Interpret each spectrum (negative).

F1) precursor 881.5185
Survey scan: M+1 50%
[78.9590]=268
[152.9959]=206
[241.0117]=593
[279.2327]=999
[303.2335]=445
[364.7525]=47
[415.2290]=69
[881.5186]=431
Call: PI 18:2_20:4, C47H79O13P, [M-H]-; phosphatidylinositol by its class-specific fragments. It comes off at 768 s. Collision energy 30.
Peak formulas, by exact mass: 881.5186 C47H78O13P- (precursor); 303.2335 C20H31O2-; 279.2327 C18H31O2-; 241.0117 C6H10O8P-; 152.9959 C3H6O5P-; 78.9590 O3P-

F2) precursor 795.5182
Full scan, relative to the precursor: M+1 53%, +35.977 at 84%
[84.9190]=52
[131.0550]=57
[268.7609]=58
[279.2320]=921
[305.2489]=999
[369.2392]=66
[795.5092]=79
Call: Best ion formula, uncertain: C44H76O10P-. It comes off at 770 s. Collision energy 30.
Peak formulas, by exact mass: 795.5092 C44H76O10P- (precursor); 305.2489 C20H33O2-; 279.2320 C18H31O2-

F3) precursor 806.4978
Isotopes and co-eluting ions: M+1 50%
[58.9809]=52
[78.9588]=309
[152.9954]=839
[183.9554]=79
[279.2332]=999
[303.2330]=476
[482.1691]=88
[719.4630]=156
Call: [M-H]- of PS 18:2_20:4, C44H74NO10P (rule-based lipid annotation). It comes off at 784 s. Collision energy 30.
Peak formulas, by exact mass: 719.4630 C41H68O8P-; 303.2330 C20H31O2-; 279.2332 C18H31O2-; 152.9954 C3H6O5P-; 78.9588 O3P-

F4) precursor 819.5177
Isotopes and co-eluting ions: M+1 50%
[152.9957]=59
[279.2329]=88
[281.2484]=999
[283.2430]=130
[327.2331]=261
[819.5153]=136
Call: [M-H]- of PG 18:1_22:6, C46H77O10P (rule-based lipid annotation). Double-bond positions are not determined. It comes off at 785 s. Collision energy 30.
Peak formulas, by exact mass: 819.5153 C46H76O10P- (precursor); 327.2331 C22H31O2-; 283.2430 C21H31-; 281.2484 C18H33O2-; 279.2329 C18H31O2-; 152.9957 C3H6O5P-

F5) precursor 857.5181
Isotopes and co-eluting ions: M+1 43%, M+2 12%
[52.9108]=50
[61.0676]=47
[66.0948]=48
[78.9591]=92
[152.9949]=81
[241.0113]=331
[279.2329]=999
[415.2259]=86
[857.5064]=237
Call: [M-H]- of PI 18:2_18:2, C45H79O13P (rule-based lipid annotation). It comes off at 792 s. Collision energy 30.
Peak formulas, by exact mass: 415.2259 C21H36O6P-; 279.2329 C18H31O2-; 241.0113 C6H10O8P-; 152.9949 C3H6O5P-; 78.9591 O3P-

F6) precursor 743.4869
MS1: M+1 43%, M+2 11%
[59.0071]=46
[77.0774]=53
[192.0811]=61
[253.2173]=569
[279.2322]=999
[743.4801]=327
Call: Best ion formula, uncertain: C40H72O10P-. It comes off at 797 s. Collision energy 30.
Peak formulas, by exact mass: 743.4801 C40H72O10P- (precursor); 279.2322 C18H31O2-; 253.2173 C16H29O2-

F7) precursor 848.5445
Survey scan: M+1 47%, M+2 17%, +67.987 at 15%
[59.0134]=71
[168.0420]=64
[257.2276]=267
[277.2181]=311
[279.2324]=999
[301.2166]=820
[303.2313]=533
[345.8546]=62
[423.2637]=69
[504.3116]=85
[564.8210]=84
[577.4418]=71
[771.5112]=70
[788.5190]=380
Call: Level 3: PC 38:7 | C46H78NO8P | [M+HCOO]-. It comes off at 801 s. Collision energy 30.
Peak formulas, by exact mass: 301.2166 C20H29O2-; 279.2324 C18H31O2-; 277.2181 C18H29O2-; 257.2276 C19H29-; 168.0420 C4H11NO4P-; 59.0134 C2H3O2-

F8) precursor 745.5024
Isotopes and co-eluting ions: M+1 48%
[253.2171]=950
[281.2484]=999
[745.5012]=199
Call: Level 3: PG 16:1_18:1 | C40H75O10P | [M-H]-. It comes off at 807 s. Collision energy 30.
Peak formulas, by exact mass: 745.5012 C40H74O10P- (precursor); 281.2484 C18H33O2-; 253.2171 C16H29O2-

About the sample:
Mass spectrometer: Thermo Q Exactive Orbitrap
Sample: method: negative mode; run type: pooled QC; genotype: CHCHD10 S55L Het; chromatography: Reversed phase; Imtakt Cadenza CD-C18 (150 x 2.1mm, 3um); treatment: Control Diet; sample source: Heart
Data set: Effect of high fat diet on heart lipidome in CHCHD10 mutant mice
